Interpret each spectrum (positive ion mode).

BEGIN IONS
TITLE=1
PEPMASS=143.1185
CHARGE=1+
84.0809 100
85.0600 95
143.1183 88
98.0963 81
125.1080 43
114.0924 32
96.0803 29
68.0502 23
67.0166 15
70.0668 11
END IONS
The ion is C7H15N2O+. Eluted at 0.3 min.

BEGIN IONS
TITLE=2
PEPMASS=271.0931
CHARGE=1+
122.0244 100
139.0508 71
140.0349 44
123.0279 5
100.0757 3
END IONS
Likely formula C11H14N2O6 ([M+H]+, ion C11H15N2O6+). Eluted at 0.4 min.
Candidates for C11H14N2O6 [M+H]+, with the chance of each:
  0.25 NC(=O)c1cccn(C2OC(CO)C(O)C2O)c1=O
  0.07 1 Beta-ribofuranosylpyridin-4-one 3-carboxamide, NC(=O)c1cn(C2OC(CO)C(O)C2O)ccc1=O
  0.68 not listed

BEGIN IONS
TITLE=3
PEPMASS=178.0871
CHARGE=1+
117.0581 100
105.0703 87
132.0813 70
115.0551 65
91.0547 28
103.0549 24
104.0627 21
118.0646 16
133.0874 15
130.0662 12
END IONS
Likely formula C10H11NO2 ([M+H]+, ion C10H12NO2+). Eluted at 0.4 min.

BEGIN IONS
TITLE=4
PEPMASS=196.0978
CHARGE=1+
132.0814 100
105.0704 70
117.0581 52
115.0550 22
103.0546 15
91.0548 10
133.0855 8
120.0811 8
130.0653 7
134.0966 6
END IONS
The ion is C10H14NO3+. Eluted at 0.4 min.

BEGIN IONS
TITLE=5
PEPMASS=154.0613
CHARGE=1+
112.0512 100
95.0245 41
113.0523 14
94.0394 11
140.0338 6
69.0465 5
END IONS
Likely formula C6H7N3O2 ([M+H]+, ion C6H8N3O2+). Eluted at 0.6 min.
Candidates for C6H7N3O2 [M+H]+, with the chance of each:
  0.49 N-(2-oxo-1H-pyrimidin-6-yl)acetamide, CC(=O)Nc1ccnc(=O)[nH]1
  0.03 1-acetyl-4-aminopyrimidin-2-one, CC(=O)n1ccc(N)nc1=O
  0.48 not listed

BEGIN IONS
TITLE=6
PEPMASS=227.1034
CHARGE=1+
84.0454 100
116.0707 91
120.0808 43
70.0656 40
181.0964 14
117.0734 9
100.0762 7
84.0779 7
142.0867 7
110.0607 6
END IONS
The ion is C10H15N2O4+. Eluted at 0.6 min.

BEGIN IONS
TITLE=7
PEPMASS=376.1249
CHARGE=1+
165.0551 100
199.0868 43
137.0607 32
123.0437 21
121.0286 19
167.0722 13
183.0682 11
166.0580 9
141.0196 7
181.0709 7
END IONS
Likely formula C15H18O10 ([M+NH4]+, ion C15H22NO10+). Eluted at 0.7 min.
Candidates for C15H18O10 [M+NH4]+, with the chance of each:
  0.10 O=C(CCc1cc(O)cc(O)c1)OC1OC(C(=O)O)C(O)C(O)C1O (in silico)
  0.90 not listed

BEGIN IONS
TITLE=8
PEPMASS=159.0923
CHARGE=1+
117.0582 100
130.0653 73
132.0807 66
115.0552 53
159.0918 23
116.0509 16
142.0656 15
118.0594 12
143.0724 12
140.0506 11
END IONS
Likely formula C10H10N2 ([M+H]+, ion C10H11N2+). Eluted at 1.0 min.
Candidates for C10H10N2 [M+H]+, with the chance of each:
  0.39 1,2,3,4-tetrahydropyrrolo[2,3-b]indole, c1ccc2c3c([nH]c2c1)NCC3
  0.10 3-(aziridin-2-yl)-1H-indole, c1ccc2c(C3CN3)c[nH]c2c1
  0.06 2-(1H-indol-3-yl)ethanimine, N=CCc1c[nH]c2ccccc12
  0.45 not listed

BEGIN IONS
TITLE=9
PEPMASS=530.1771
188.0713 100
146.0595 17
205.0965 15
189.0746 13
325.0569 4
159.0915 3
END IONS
Unassigned. Eluted at 1.1 min.

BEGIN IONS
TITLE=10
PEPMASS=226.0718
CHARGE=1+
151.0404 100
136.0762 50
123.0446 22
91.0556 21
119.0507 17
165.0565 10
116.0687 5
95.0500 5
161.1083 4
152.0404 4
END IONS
Likely formula C10H11NO5 ([M+H]+, ion C10H12NO5+). Eluted at 1.2 min.
Candidates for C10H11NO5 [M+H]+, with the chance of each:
  0.10 3-Methoxy-4-hydroxyhippuric acid, COc1cc(C(=O)NCC(=O)O)ccc1O
  0.90 not listed

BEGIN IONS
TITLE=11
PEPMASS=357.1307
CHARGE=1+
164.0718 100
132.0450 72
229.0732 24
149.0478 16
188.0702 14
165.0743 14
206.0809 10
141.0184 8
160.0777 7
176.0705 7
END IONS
Likely formula C15H17NO8 ([M+NH4]+, ion C15H21N2O8+). Eluted at 1.5 min.
Candidates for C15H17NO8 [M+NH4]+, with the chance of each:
  0.10 6-Hydroxy-5-methoxyindole glucuronide, COc1cc2cc[nH]c2cc1OC1OC(C(=O)O)C(O)C(O)C1O
  0.04 5-Hydroxy-6-methoxyindole glucuronide, COc1cc2[nH]ccc2cc1OC1OC(C(=O)O)C(O)C(O)C1O
  0.86 not listed

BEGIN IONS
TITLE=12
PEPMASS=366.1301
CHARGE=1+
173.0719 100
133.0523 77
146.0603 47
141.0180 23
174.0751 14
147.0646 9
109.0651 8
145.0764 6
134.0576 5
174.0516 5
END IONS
Likely formula C16H16N2O7 ([M+NH4]+, ion C16H20N3O7+). Eluted at 1.9 min.
Candidates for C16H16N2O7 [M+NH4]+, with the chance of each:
  0.07 N#CCc1c[nH]c2cccc(OC3OC(C(=O)O)C(O)C(O)C3O)c12 (in silico)
  0.06 N#CCc1c[nH]c2cc(OC3OC(C(=O)O)C(O)C(O)C3O)ccc12 (in silico)
  0.87 not listed

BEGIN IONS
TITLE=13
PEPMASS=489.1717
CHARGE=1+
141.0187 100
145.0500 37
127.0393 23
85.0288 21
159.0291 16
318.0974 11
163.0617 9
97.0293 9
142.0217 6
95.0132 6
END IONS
Likely formula C20H25NO12 ([M+NH4]+, ion C20H29N2O12+). Eluted at 2.2 min.

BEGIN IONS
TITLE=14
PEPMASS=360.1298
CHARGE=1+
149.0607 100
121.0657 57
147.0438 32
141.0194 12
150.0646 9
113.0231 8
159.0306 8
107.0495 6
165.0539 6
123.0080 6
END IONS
Likely formula C15H18O9 ([M+NH4]+, ion C15H22NO9+). Eluted at 2.3 min.

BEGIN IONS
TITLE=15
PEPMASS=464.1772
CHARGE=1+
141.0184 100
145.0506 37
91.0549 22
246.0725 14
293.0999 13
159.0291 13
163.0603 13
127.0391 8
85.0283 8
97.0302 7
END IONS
Likely formula C19H26O12 ([M+NH4]+, ion C19H30NO12+). Eluted at 2.6 min.

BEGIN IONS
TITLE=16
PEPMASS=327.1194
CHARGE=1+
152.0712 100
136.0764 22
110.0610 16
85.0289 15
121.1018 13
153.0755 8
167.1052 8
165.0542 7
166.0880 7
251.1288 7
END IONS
The ion is C14H19N2O7+. Eluted at 2.6 min.

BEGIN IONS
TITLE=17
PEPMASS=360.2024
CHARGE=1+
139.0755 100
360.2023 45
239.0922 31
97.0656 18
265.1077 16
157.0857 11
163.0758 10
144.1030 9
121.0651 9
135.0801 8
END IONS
The ion is C17H30NO7+. Eluted at 2.6 min.

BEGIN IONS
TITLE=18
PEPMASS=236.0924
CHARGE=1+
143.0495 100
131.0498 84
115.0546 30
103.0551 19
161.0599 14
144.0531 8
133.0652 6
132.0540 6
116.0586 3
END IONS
Ion formula probably C12H14NO4+. Eluted at 2.7 min.

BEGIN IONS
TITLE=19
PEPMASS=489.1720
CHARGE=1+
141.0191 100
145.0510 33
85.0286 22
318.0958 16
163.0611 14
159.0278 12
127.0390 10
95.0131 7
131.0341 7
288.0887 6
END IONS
Likely formula C20H25NO12 ([M+NH4]+, ion C20H29N2O12+). Eluted at 2.8 min.

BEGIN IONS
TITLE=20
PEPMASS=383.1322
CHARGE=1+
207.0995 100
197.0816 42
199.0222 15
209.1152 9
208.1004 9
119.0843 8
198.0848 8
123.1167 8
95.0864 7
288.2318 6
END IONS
Likely formula C16H24O9 ([M+Na]+, ion C16H24NaO9+). Eluted at 3.2 min.

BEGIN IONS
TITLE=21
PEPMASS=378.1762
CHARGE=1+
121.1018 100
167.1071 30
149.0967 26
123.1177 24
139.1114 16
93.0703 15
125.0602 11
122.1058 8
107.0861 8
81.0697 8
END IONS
Level 3: related to the [M+NH4]+ ion of [(2S,3R,4S,5S,6R)-3,4,5-trihydroxy-6-(hydroxymethyl)oxan-2-yl] (2E,6E)-8-hydroxy-2,6-dimethylocta-2,6-dienoate, CC(=CCO)CCC=C(C)C(=O)OC1OC(CO)C(O)C(O)C1O, with +O -H2 (+13.9793 Da). Likely C16H24O9, observed as [M+NH4]+. The link is tentative. Eluted at 3.2 min.

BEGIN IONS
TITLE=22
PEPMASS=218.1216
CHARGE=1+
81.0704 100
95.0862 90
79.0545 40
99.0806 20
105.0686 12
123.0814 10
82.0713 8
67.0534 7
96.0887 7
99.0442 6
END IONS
The ion is C10H20NO2S+. Eluted at 3.2 min.

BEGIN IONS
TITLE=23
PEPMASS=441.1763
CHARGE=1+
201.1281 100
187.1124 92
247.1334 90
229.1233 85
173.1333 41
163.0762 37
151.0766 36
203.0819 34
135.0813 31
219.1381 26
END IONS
Likely formula C21H28O10 ([M+H]+, ion C21H29O10+). Eluted at 3.4 min.

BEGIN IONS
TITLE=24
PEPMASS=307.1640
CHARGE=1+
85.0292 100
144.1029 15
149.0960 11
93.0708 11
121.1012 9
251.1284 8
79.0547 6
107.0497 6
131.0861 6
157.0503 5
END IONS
The ion is C14H24N2NaO4+. Class: Carboxylic acids and derivatives. Another ion of the same compound would help confirm this. Eluted at 4.0 min.

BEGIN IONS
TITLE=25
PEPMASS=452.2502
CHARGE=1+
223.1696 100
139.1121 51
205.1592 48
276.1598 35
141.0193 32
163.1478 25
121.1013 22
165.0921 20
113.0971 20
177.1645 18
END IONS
Likely formula C20H34O10 ([M+NH4]+, ion C20H38NO10+). Eluted at 4.1 min.

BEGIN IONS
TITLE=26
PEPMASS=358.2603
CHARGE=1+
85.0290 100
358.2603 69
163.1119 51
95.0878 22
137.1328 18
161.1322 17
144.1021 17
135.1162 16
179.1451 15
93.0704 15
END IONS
Lipid: CAR 12:1;O (C19H35NO5, [M+H]+). Eluted at 4.2 min.

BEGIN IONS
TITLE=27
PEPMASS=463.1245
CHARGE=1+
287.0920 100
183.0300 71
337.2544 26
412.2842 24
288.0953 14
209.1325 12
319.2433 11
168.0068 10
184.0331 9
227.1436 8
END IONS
The ion is C22H23O11+. Eluted at 4.2 min.

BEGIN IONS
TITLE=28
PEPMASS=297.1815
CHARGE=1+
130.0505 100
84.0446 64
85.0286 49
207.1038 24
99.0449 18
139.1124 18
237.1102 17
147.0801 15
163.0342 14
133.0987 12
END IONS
The ion is C15H25N2O4+. Eluted at 4.3 min.

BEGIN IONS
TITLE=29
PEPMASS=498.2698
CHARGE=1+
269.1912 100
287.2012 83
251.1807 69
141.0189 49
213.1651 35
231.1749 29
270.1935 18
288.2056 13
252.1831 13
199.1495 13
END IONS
Likely formula C25H36O9 ([M+NH4]+, ion C25H40NO9+). Eluted at 4.3 min.
Candidates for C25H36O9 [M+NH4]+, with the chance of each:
  0.10 11-Oxo-androsterone glucuronide, CC12CC(=O)C3C(CCC4CC(OC5OC(C(=O)O)C(O)C(O)C5O)CCC43C)C1CCC2=O
  0.90 not listed

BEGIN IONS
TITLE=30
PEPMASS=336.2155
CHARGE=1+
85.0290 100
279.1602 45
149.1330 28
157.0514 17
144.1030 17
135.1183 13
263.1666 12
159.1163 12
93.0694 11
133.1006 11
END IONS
The ion is C17H31NNaO4+. Another ion of the same compound would help confirm this. Eluted at 4.5 min.

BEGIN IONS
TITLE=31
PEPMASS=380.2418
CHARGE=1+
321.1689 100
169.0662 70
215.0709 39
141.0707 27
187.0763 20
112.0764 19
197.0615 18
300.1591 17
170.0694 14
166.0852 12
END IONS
The ion is C19H35NNaO5+. Another ion of the same compound would help confirm this. Eluted at 4.7 min.

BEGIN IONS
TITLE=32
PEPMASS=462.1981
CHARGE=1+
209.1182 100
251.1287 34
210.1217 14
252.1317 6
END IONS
Likely formula C20H28O11 ([M+NH4]+, ion C20H32NO11+). Eluted at 4.7 min.

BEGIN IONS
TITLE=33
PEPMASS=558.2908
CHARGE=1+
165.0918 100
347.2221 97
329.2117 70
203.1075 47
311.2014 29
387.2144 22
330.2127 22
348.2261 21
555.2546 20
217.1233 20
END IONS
Likely formula C27H40O11 ([M+NH4]+, ion C27H44NO11+). Eluted at 4.9 min.

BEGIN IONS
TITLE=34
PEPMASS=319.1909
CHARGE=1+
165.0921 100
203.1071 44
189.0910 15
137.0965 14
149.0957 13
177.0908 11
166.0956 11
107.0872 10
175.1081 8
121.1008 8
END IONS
Likely formula C19H26O4 ([M+H]+, ion C19H27O4+). Eluted at 5.2 min.

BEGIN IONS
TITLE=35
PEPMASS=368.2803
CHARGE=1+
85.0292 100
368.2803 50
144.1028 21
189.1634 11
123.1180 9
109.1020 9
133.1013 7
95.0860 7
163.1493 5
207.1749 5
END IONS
Level 3: CAR 14:2 | C21H37NO4 | [M+H]+. The chain is known only by its carbons and double bonds. Eluted at 5.6 min.

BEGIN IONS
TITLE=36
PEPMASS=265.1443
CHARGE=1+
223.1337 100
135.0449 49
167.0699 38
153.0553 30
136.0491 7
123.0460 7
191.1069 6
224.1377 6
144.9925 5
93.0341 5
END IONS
The ion is C15H21O4+. Eluted at 6.2 min.

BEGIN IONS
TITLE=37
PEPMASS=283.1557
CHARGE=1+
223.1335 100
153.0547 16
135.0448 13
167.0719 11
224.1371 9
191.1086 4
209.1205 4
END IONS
Likely formula C15H22O5 ([M+H]+, ion C15H23O5+). Eluted at 6.3 min.

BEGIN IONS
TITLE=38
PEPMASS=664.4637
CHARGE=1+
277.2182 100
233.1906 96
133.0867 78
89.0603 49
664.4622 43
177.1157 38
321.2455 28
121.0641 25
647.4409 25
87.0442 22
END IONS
The ion is C34H66NO11+. Eluted at 6.7 min.

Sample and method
Organism: Homo sapiens
MS platform: maXis
This injection: clinical group: pregnant; treatment: before probiotic supplement; material: urine; method: C18 RP-UHPLC, positive, Bruker maXis Impact
Project: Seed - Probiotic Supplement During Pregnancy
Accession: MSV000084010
